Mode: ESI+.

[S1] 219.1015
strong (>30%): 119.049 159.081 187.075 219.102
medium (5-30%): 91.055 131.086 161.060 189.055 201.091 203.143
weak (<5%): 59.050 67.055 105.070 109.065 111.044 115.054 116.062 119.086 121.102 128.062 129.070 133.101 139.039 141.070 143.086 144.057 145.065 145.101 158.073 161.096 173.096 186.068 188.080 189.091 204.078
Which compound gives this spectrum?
Ion C13H15O3+, likely [M+H]+ of C13H14O3; structure open. CE 27.5.
Assigned peaks: 219.102 C13H15O3+ (precursor); 201.091 C13H13O2+; 189.091 C12H13O2+; 189.055 C11H9O3+; 187.075 C12H11O2+; 161.060 C10H9O2+; 159.081 C11H11O+; 131.086 C10H11+; 129.070 C10H9+; 119.049 C8H7O+; 91.055 C7H7+; 59.050 C3H7O+

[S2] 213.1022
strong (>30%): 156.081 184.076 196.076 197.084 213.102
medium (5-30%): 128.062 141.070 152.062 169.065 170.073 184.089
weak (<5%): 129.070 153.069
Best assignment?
Formula only (level 4): C13H12N2O, [M+H]+. CE 27.5.
Assigned peaks: 213.102 C13H13N2O+ (precursor); 197.084 C13H11NO+•; 196.076 C13H10NO+; 184.076 C12H10NO+; 169.065 C12H9O+; 156.081 C11H10N+; 152.062 C12H8+•; 141.070 C11H9+

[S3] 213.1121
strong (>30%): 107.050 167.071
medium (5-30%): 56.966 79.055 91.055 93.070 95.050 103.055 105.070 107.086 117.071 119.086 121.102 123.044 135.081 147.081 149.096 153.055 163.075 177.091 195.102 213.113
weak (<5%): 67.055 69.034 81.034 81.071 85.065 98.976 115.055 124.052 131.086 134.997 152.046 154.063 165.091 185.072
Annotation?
Ion formula C11H17O4+; adduct and structure open. CE 27.5.
Assigned peaks: 213.113 C11H17O4+ (precursor); 195.102 C11H15O3+; 177.091 C11H13O2+; 167.071 C9H11O3+; 165.091 C10H13O2+; 163.075 C10H11O2+; 153.055 C8H9O3+; 149.096 C10H13O+; 147.081 C10H11O+; 135.081 C9H11O+; 131.086 C10H11+; 123.044 C7H7O2+; 121.102 C9H13+; 119.086 C9H11+; 117.071 C9H9+; 115.055 C9H7+; 107.086 C8H11+; 107.050 C7H7O+; 105.070 C8H9+; 103.055 C8H7+; 95.050 C6H7O+; 93.070 C7H9+; 91.055 C7H7+; 81.071 C6H9+; 79.055 C6H7+

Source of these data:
Study organism: Artocarpus heterophyllus
Instrument: Q Exactive
Project: Reference metabolome of Artocarpus heterophyllus, several tissues, redundant spectra removed
